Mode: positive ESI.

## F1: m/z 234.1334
70.065/2
72.081/6 [C4H10N+]
84.081/18 [C5H10N+]
86.096/2
98.060/2
102.055/2
114.091/2
118.086/4 [C5H12NO2+]
136.931/3
144.101/2
154.942/9
156.102/2
172.952/20
188.092/3
190.963/8
193.930/2
198.113/8 [C10H16NO3+ (2 H2O lost)]
210.952/2
216.088/4
216.123/100 [C10H18NO4+ (H2O lost)]
217.126/5
234.134/36 [precursor]
What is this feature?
Composition C10H20NO5+; not identified further. (p = 1.00). Eluted at 0.3 min.

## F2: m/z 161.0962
55.055/5 [C4H7+]
56.965/4
58.919/4
65.039/5 [C5H5+ (C6H8O lost)]
67.054/5 [C5H7+ (C6H6O lost)]
69.070/5 [C5H9+ (C6H4O lost)]
73.978/4
78.030/4
81.070/16 [C6H9+ (C5H4O lost)]
91.054/52 [C7H7+ (C4H6O lost)]
105.070/72 [C8H9+ (C3H4O lost)]
115.054/6 [C9H7+ (C2H6O lost)]
117.069/31 [C9H9+ (C2H4O lost)]
119.086/100 [C9H11+ (C2H2O lost)]
128.062/4
131.085/5 [C10H11+ (CH2O lost)]
133.101/58 [C10H13+ (CO lost)]
134.105/7
137.987/5
143.085/11 [C11H11+ (H2O lost)]
161.096/79 [precursor]
Best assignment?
Composition C11H13O+; not identified further. (p = 1.00). Eluted at 2.7 min.

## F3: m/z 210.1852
69.070/7 [C5H9+]
81.070/4 [C6H9+]
84.960/6
93.070/6 [C7H9+]
95.049/5 [C6H7O+]
98.060/5 [C5H8NO+]
107.085/25 [C8H11+]
119.086/15
121.101/13 [C9H13+ (C4H11NO lost)]
133.101/10 [C10H13+ (C3H11NO lost)]
151.112/10 [C10H15O+ (C3H9N lost)]
151.149/5 [C11H19+ (C2H5NO lost)]
165.091/11
175.148/8 [C13H19+ (H2O + NH3 lost)]
186.965/5
193.158/28 [C13H21O+ (NH3 lost)]
194.838/6
204.956/6
210.185/100 [precursor]
What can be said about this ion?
Composition C13H24NO+; not identified further. (p = 0.99). Eluted at 3.1 min.

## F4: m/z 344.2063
67.055/3
83.049/2
100.076/100 [C5H10NO+]
101.060/7 [C5H9O2+]
109.101/4 [C8H13+]
111.044/14 [C6H7O2+]
111.080/3
118.086/15 [C5H12NO2+]
121.101/3
135.117/4
147.117/3
153.128/7 [C10H17O+]
163.112/15 [C11H15O+]
173.096/4 [C12H13O+]
177.834/2
181.122/16 [C11H17O2+]
191.107/21
209.118/4
227.128/20 [C12H19O4+]
234.755/2
326.196/4
344.207/4 [precursor]
Which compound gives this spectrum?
C17H30NO6+; most likely C17H29NO6 as [M+H]+. No structure assigned. (p = 0.73). Eluted at 3.4 min.

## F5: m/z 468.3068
65.987/5
110.071/61 [C5H8N3+]
156.077/100 [C6H10N3O2+]
200.177/5 [C10H22N3O+]
422.305/8
468.307/67 [precursor]
Identity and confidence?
C24H42N3O6+; most likely C24H41N3O6 as [M+H]+. No structure assigned. Likely class: Carboxylic acids and derivatives. (p = 0.96). Eluted at 3.6 min.

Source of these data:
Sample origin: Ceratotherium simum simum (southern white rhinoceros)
Mass spectrometer: Q Exactive
Preparation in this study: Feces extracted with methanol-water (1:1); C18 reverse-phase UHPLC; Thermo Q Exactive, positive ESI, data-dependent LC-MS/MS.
This injection: latitude and longitude as deposited: 32.88 N, 117.23 W; sex: female; health: healthy; material: feces; setting: zoo; method: C18 reverse phase, positive ESI, Q Exactive; extract: methanol-water (1:1)
Dataset: SD Zoo - Rhino fecal samples 2019
